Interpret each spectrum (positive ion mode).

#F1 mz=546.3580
[57.070 = 0.22 = C4H9+, 69.070 = 1.00 = C5H9+, 81.070 = 0.13 = C6H9+, 83.086 = 0.33 = C6H11+, 95.086 = 0.12 = C7H11+, 99.044 = 0.12 = C5H7O2+, 107.086 = 0.09 = C8H11+, 120.044 = 0.22 = C7H6NO+, 125.133 = 0.25 = C9H17+, 138.055 = 0.13 = C7H8NO2+, 148.039 = 0.83 = C8H6NO2+, 254.248 = 0.17 = C16H32NO+, 267.175 = 0.10 = C19H23O+, 285.185 = 0.10 = C19H25O2+, 339.232 = 0.12 = C23H31O2+, 381.315 = 0.36 = C27H41O+ loss of C8H7NO3, 409.310 = 0.18 = C28H41O2+ loss of C7H7NO2, 528.348 = 0.37 = C35H46NO3+ loss of H2O]
Call: Level 4: C35H48NO4+. It comes off at 9.1 min.

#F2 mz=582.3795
[57.070 = 0.04 = C4H9+, 69.070 = 0.16 = C5H9+, 81.070 = 0.03, 83.086 = 0.05 = C6H11+, 89.060 = 0.07, 95.086 = 0.03, 109.101 = 0.02, 120.044 = 0.16 = C7H6NO+, 125.133 = 0.03, 133.086 = 0.05, 137.060 = 0.02, 138.055 = 0.06 = C7H8NO2+, 283.263 = 1.00 = C18H35O2+, 284.267 = 0.06, 285.185 = 0.03, 546.359 = 0.03]
Call: Level 4: C35H52NO6+. It comes off at 8.3 min.

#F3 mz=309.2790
[57.070 = 0.27, 67.054 = 0.39, 69.070 = 0.72, 81.070 = 0.73 = C6H9+, 83.086 = 0.72 = C6H11+, 95.086 = 0.83 = C7H11+, 97.101 = 0.59 = C7H13+, 109.101 = 0.51 = C8H13+, 121.101 = 0.38, 123.117 = 0.32 = C9H15+ loss of C11H22O2, 133.101 = 0.34 = C10H13+ loss of C10H24O2, 135.117 = 0.33 = C10H15+ loss of C10H22O2, 147.117 = 0.27 = C11H15+ loss of C9H22O2, 149.133 = 0.28 = C11H17+ loss of C9H20O2, 161.132 = 0.28 = C12H17+ loss of C8H20O2, 163.148 = 0.26 = C12H19+ loss of C8H18O2, 245.227 = 1.00 = C18H29+ loss of C2H8O2, 263.237 = 1.00 = C18H31O+ loss of C2H6O]
Call: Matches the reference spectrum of FA 18:2 ethyl ester: C20H36O2, ion [M+H]+. Double-bond position and branching are not determined. Belongs to fatty acid ester. It comes off at 9.3 min.

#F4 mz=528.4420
[60.045 = 0.08 = C2H6NO+, 62.060 = 0.24 = C2H8NO+, 67.054 = 0.14 = C5H7+, 69.070 = 0.12 = C5H9+, 81.070 = 0.10 = C6H9+, 95.086 = 0.11 = C7H11+, 107.085 = 0.07 = C8H11+, 109.101 = 0.22 = C8H13+, 121.101 = 0.12, 173.118 = 0.08 = C9H17O3+, 205.159 = 0.13 = C14H21O+, 229.144 = 0.27, 306.279 = 1.00 = C20H36NO+, 307.283 = 0.08, 324.289 = 0.08 = C20H38NO2+, 339.289 = 0.27 = C21H39O3+ loss of C13H19N, 493.388 = 0.23, 528.443 = 0.16 = precursor]
Call: Best formula C34H57NO3 as [M+H]+; not identified further. It comes off at 9.2 min.

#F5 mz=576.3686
[57.070 = 0.25 = C4H9+, 67.054 = 0.43 = C5H7+, 69.070 = 0.46 = C5H9+, 71.086 = 0.24 = C5H11+, 81.070 = 1.00 = C6H9+, 83.086 = 0.22 = C6H11+, 93.070 = 0.21 = C7H9+, 95.086 = 0.75 = C7H11+, 97.101 = 0.14 = C7H13+, 107.086 = 0.18 = C8H11+, 109.101 = 0.40 = C8H13+, 120.045 = 0.16 = C7H6NO+, 121.101 = 0.21, 123.117 = 0.21 = C9H15+, 135.117 = 0.15 = C10H15+, 151.075 = 0.16 = C9H11O2+, 268.097 = 0.19 = C16H14NO3+, 558.359 = 0.46 = C36H48NO4+ loss of H2O]
Call: Formula only (level 4): ion C36H50NO5+; adduct uncertain. It comes off at 8.8 min.

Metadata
Source: Alternaria
Mass spectrometer: Q Exactive
Material: fungal culture extract
Method: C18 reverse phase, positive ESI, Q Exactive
Extract: ethyl acetate
Time: 3 weeks
Study: Chemical and Genetic Fungal Diversity
